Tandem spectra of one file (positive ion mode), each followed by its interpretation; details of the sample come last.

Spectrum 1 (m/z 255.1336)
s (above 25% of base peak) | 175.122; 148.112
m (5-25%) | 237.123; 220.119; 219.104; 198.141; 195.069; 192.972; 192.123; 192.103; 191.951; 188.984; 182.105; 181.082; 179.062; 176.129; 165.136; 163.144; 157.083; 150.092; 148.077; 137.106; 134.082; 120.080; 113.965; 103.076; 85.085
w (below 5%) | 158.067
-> C12H19N2O4+; most likely C12H18N2O4 as [M+H]+. No structure assigned. Eluted at 45 s.

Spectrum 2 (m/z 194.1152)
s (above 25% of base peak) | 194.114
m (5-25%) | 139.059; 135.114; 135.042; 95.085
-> C9H17NNaO2+; most likely C9H17NO2 as [M+Na]+. No structure assigned. Eluted at 148 s.
Structure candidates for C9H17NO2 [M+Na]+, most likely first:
30% gabapentin, NCC1(CC(=O)O)CCCCC1
4% N-(5-methyl-2-oxohexan-3-yl)acetamide, CC(=O)NC(CC(C)C)C(C)=O
66% something else

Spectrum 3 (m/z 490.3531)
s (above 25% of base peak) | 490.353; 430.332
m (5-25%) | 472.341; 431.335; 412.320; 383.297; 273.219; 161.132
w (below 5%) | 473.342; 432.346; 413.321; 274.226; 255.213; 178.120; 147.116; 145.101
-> C29H48NO5+; most likely C29H47NO5 as [M+H]+. No structure assigned. Class: Steroids and steroid derivatives. Eluted at 186 s.
Structure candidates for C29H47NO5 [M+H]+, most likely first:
15% CC(=O)OC1CC(CO)CNC12OC1CC3C4CCC5CC(O)CCC5(C)C4CCC3(C)C1C2C (in silico)
3% CC(=O)OC1CCC2(C)C(CCC3C2CCC2(C)C3CC3OC4(NCC(CO)CC4O)C(C)C32)C1 (in silico)
82% something else

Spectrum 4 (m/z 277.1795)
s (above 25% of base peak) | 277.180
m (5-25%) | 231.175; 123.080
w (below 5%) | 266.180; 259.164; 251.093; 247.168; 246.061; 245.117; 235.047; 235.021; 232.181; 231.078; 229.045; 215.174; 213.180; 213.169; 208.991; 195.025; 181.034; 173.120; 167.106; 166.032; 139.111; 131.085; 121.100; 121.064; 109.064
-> Composition C17H25O3+; not identified further. Eluted at 196 s.
Structure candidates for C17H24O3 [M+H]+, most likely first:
17% 13-Keto-8(14)-Podocarpen-18-oic acid, CC1(C(=O)O)CCCC2(C)C3CCC(=O)C=C3CCC12
5% CC1(C(=O)O)CCC2C(CCC3=CC(=O)CCC32C)C1
78% something else

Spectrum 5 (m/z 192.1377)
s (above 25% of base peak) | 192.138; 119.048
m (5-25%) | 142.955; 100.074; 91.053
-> Composition C12H18NO+; not identified further. Class: Benzene and substituted derivatives. Eluted at 196 s.

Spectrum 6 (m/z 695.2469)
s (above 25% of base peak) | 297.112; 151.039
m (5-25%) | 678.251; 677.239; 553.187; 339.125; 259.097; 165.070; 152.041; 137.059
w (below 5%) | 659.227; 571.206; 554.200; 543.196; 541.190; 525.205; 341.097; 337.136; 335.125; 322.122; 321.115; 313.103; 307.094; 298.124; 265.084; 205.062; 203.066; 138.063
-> Composition C40H39O11+; not identified further. Eluted at 203 s.

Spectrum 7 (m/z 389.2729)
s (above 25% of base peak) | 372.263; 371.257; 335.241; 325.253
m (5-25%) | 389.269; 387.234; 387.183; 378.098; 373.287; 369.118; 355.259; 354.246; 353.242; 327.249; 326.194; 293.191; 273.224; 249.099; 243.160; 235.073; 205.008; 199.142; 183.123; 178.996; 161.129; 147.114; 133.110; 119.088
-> Not annotated. Eluted at 238 s.

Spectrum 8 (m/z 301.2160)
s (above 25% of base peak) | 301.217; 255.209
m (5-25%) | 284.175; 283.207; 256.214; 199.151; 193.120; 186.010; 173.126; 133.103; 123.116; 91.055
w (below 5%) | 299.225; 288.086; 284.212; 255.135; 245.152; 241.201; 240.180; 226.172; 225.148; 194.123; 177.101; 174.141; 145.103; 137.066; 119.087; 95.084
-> Composition C20H29O2+; not identified further. Eluted at 241 s.
Structure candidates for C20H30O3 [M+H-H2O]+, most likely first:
14% (Ent-7alpha)-7-Hydroxy-8(14),15-pimaradien-19-oic acid, C=CC1(C)C=C2C(O)CC3C(C)(C(=O)O)CCCC3(C)C2CC1
86% something else

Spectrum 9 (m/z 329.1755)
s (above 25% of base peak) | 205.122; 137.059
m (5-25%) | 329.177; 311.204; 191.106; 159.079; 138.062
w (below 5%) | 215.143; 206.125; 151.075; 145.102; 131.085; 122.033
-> C20H25O4+; most likely C20H24O4 as [M+H]+. No structure assigned. Eluted at 244 s.
Structure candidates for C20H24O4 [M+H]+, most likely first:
30% Guaiacin, COc1cc(C2c3cc(O)c(OC)cc3CC(C)C2C)ccc1O
70% something else

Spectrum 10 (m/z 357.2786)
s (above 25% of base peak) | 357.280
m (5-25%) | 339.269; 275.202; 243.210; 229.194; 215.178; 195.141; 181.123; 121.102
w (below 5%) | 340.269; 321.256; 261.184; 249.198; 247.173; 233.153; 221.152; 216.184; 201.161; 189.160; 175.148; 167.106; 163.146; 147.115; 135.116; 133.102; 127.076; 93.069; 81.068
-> Composition C24H37O2+; not identified further. Class: Steroids and steroid derivatives. Eluted at 250 s.

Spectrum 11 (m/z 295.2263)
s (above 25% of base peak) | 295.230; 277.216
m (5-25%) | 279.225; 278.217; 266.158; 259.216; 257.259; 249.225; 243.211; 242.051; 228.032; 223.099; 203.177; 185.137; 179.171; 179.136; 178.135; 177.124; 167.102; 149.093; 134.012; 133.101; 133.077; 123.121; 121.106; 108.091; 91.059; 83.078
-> Composition C18H31O3+; not identified further. Eluted at 293 s.

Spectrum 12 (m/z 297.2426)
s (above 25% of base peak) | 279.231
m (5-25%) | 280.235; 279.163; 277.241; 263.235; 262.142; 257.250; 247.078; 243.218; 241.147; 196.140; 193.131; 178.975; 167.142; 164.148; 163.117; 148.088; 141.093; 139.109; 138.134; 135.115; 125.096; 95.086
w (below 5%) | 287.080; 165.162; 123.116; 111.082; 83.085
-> Composition C18H33O3+; not identified further. Eluted at 316 s.

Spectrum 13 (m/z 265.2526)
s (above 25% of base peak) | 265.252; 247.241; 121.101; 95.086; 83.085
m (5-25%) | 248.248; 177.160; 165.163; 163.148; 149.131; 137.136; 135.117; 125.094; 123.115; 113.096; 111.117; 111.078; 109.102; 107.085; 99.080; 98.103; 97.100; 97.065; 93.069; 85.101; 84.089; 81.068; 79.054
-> Composition C18H33O+; not identified further. Class: Fatty Acyls. Eluted at 327 s.

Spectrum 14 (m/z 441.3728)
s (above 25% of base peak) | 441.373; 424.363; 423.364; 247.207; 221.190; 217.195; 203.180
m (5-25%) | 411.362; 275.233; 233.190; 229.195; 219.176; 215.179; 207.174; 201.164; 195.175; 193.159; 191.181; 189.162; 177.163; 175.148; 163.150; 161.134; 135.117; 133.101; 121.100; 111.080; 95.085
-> Composition C30H49O2+; not identified further. Class: Prenol lipids. Eluted at 336 s.

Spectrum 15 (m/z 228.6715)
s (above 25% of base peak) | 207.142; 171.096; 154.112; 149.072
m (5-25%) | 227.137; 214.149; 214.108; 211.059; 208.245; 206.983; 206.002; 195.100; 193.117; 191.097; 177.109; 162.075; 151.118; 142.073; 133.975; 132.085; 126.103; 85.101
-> Unassigned. Eluted at 353 s.

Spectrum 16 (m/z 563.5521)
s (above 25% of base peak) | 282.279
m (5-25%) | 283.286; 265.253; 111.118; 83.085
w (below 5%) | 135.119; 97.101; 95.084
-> Composition C36H71N2O2+; not identified further. Class: Fatty Acyls. Eluted at 382 s.

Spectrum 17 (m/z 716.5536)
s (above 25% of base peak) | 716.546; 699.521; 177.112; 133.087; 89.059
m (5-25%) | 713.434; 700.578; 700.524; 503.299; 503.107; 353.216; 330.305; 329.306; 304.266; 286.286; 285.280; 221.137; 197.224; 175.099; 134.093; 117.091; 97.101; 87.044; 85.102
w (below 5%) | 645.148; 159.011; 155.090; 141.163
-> Composition C36H78NO12+; not identified further. Class: Organooxygen compounds. Eluted at 382 s.

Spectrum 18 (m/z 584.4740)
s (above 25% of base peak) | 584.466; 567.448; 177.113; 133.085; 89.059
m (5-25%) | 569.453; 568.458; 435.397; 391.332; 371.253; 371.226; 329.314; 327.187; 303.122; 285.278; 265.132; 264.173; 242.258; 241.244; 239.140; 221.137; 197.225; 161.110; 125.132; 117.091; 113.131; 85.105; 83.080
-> Composition C30H66NO9+; not identified further. Class: Organooxygen compounds. Eluted at 386 s.
